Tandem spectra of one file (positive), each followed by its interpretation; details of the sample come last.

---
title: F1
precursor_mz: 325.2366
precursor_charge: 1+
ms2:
  55.019: 433  # C3H3O+
  55.055: 730  # C4H7+
  57.071: 321  # C4H9+
  67.055: 999  # C5H7+
  69.071: 354  # C5H9+
  71.086: 633
  79.055: 645  # C6H7+
  81.070: 853  # C6H9+
  83.086: 356
  91.055: 761  # C7H7+
  93.070: 731  # C7H9+
  95.050: 318  # C6H7O+
  95.086: 821  # C7H11+
  97.102: 279
  99.081: 306  # C6H11O+
  105.070: 522  # C8H9+
  107.086: 516  # C8H11+
  109.101: 427  # C8H13+
  111.081: 362  # C7H11O+
  117.070: 349  # C9H9+
  119.086: 457  # C9H11+
  121.101: 306  # C9H13+
  129.070: 391  # C10H9+
  131.086: 456  # C10H11+
  133.101: 280  # C10H13+
  143.085: 265  # C11H11+
  145.101: 315  # C11H13+
  151.112: 361  # C10H15O+
  155.086: 269  # C12H11+
  157.101: 252  # C12H13+
  169.101: 348  # C13H13+
  183.117: 248
  195.121: 244
  275.200: 393
  293.211: 990
  307.229: 284
Interpretation: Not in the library, but it fragments like Oxandrolone (CC12COC(=O)CC1CCC1C2CCC2(C)C1CCC2(C)O) offset by +18.0106 = +H2O. 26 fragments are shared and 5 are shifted. Ion formula C19H33O4+. The formula is firmer than the structure. Eluted at 2.8 min.

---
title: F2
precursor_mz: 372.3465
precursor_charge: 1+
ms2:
  55.055: 632  # C4H7+
  57.071: 581  # C4H9+
  67.055: 604  # C5H7+
  69.071: 999  # C5H9+
  71.086: 443  # C5H11+
  79.055: 356  # C6H7+
  81.070: 875  # C6H9+
  83.086: 642  # C6H11+
  85.029: 536  # C4H5O2+
  85.102: 177  # C6H13+
  86.097: 259
  91.055: 392  # C7H7+
  93.070: 455  # C7H9+
  95.086: 819  # C7H11+
  97.102: 699  # C7H13+
  105.070: 322  # C8H9+
  107.049: 160  # C7H7O+
  107.086: 245  # C8H11+
  109.101: 365  # C8H13+
  111.117: 263  # C8H15+
  117.070: 208  # C9H9+
  119.086: 252  # C9H11+
  121.101: 229  # C9H13+
  123.117: 170  # C9H15+
  129.070: 187
  131.086: 214  # C10H11+
  133.101: 211  # C10H13+
  135.117: 162  # C10H15+
  184.073: 270
  268.263: 283  # C17H34NO+
  283.263: 412  # C18H35O2+ (loss of C4H11NO)
  319.299: 292  # C22H39O+ (loss of 2 H2O + NH3)
  336.326: 233  # C22H42NO+ (loss of 2 H2O)
  354.336: 299  # C22H44NO2+ (loss of H2O)
  355.318: 174
  372.348: 207  # C22H46NO3+ (precursor)
Interpretation: The ion is C22H46NO3+. Confidence 0.99. Eluted at 2.9 min.

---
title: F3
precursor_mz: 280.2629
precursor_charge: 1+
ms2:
  55.019: 83  # C3H3O+
  55.055: 278  # C4H7+
  57.071: 294  # C4H9+
  58.996: 154
  67.055: 847  # C5H7+
  69.070: 359  # C5H9+
  71.086: 139  # C5H11+
  79.055: 238  # C6H7+
  81.070: 999  # C6H9+
  82.074: 67
  83.086: 252  # C6H11+
  91.055: 131  # C7H7+
  93.070: 266  # C7H9+
  95.086: 834  # C7H11+
  96.089: 69
  97.102: 173  # C7H13+
  105.070: 106  # C8H9+
  107.086: 190  # C8H11+
  109.101: 367  # C8H13+
  119.086: 98  # C9H11+
  121.101: 154  # C9H13+
  123.117: 174  # C9H15+
  131.086: 70  # C10H11+
  133.101: 88  # C10H13+
  135.117: 124  # C10H15+
  137.132: 86  # C10H17+
  147.117: 85  # C11H15+
  149.023: 851
  149.132: 75  # C11H17+
  150.027: 94
  177.012: 104
  193.973: 106
  234.999: 396
  245.226: 118  # C18H29+ (loss of H2O + NH3)
  263.236: 158  # C18H31O+ (loss of NH3)
  280.263: 178  # C18H34NO+ (precursor)
Interpretation: The ion is C18H34NO+. Confidence 0.96. Eluted at 3.1 min.

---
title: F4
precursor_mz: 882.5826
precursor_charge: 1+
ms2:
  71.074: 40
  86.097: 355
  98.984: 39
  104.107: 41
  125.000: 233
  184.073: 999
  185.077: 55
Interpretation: Unknown. Eluted at 3.2 min.

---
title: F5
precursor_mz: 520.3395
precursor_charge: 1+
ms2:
  60.081: 141  # C3H10N+
  71.073: 48
  81.070: 22
  86.097: 461  # C5H12N+
  98.984: 31
  104.107: 830  # C5H14NO+
  105.110: 41
  125.000: 275  # C2H6O4P+
  146.981: 20
  184.073: 999  # C5H15NO4P+
  185.077: 37
  459.248: 38
  502.329: 32
  518.319: 26
  520.339: 174  # C26H51NO7P+ (precursor)
Interpretation: C26H51NO7P+; most likely C26H50NO7P as [M+H]+. No structure assigned. Class: Glycerophospholipids. Confidence 0.97. Eluted at 3.2 min.

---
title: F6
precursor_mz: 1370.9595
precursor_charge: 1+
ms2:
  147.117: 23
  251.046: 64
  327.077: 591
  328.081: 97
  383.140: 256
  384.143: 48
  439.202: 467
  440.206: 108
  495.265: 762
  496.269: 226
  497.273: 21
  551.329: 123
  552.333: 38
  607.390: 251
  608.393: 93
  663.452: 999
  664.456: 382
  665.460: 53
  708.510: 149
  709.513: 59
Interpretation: No annotation. Eluted at 4.7 min.

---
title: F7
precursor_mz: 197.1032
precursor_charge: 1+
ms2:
  55.055: 105  # C4H7+
  56.050: 126  # C3H6N+
  59.061: 88  # C2H7N2+
  67.055: 84  # C5H7+
  69.071: 84  # C5H9+
  70.066: 197  # C4H8N+
  72.081: 98  # C4H10N+
  74.097: 192
  81.070: 107  # C6H9+
  83.061: 117  # C4H7N2+
  83.086: 80  # C6H11+
  85.077: 144  # C4H9N2+
  89.060: 116
  91.055: 999
  93.070: 99
  95.061: 107  # C5H7N2+
  95.086: 111
  97.076: 139  # C5H9N2+
  98.072: 79  # C4H8N3+ (loss of C4H5NO2)
  109.076: 105  # C6H9N2+ (loss of C2H4N2O2)
  110.072: 257  # C5H8N3+ (loss of C3H5NO2)
  111.092: 152  # C6H11N2+ (loss of C2H2N2O2)
  112.088: 181  # C5H10N3+ (loss of C3H3NO2)
  113.082: 368  # C4H9N4+ (loss of C4H4O2)
  113.108: 77  # C6H13N2+ (loss of C2N2O2)
  124.087: 91  # C6H10N3+ (loss of C2H3NO2)
  136.086: 103  # C7H10N3+ (loss of CH3NO2)
  137.082: 265  # C6H9N4+ (loss of C2H4O2)
  138.102: 121  # C7H12N3+ (loss of CHNO2)
  150.102: 82
  151.098: 158  # C7H11N4+ (loss of CH2O2)
  153.113: 138  # C7H13N4+ (loss of CO2)
  155.093: 309  # C6H11N4O+ (loss of C2H2O)
  179.093: 289  # C8H11N4O+ (loss of H2O)
  179.128: 85
  197.103: 164  # C8H13N4O2+ (precursor)
Interpretation: C8H13N4O2+; most likely C8H12N4O2 as [M+H]+. No structure assigned. Confidence 0.85. Eluted at 4.8 min.

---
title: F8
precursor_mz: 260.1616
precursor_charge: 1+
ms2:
  56.050: 864  # C3H6N+
  58.066: 646  # C3H8N+
  59.061: 182  # C2H7N2+
  68.050: 329  # C4H6N+
  80.050: 322  # C5H6N+
  81.045: 365  # C4H5N2+
  83.061: 404  # C4H7N2+
  95.061: 500  # C5H7N2+
  97.076: 478  # C5H9N2+
  107.060: 377  # C6H7N2+
  109.076: 525  # C6H9N2+
  110.072: 709  # C5H8N3+
  111.079: 202
  111.092: 198  # C6H11N2+
  112.087: 517  # C5H10N3+
  121.076: 171  # C7H9N2+
  122.071: 549  # C6H8N3+
  124.087: 545  # C6H10N3+
  134.071: 590  # C7H8N3+
  135.066: 167  # C6H7N4+
  136.086: 603  # C7H10N3+
  138.103: 577  # C7H12N3+
  149.082: 317  # C7H9N4+
  150.103: 178  # C8H12N3+
  151.098: 326  # C7H11N4+
  160.087: 165  # C9H10N3+
  161.082: 166  # C8H9N4+ (loss of C4H9N3)
  163.098: 342  # C8H11N4+ (loss of C4H7N3)
  176.093: 183  # C8H10N5+ (loss of C4H8N2)
  177.114: 345
  179.129: 193  # C9H15N4+ (loss of C3H3N3)
  201.113: 173  # C11H13N4+ (loss of CH5N3)
  217.122: 241
  218.139: 554  # C11H16N5+ (loss of CH2N2)
  258.279: 679
  260.161: 999  # C12H18N7+ (precursor)
Interpretation: The ion is C12H18N7+. This ion alone may not settle the call. Confidence 0.91. Eluted at 5.5 min.

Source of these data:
Source: Mus musculus
MS platform: Q Exactive
Preparation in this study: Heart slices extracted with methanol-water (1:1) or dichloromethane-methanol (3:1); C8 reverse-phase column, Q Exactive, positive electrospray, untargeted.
Method: C8 column, positive mode, Q Exactive
Material: heart slices
Study: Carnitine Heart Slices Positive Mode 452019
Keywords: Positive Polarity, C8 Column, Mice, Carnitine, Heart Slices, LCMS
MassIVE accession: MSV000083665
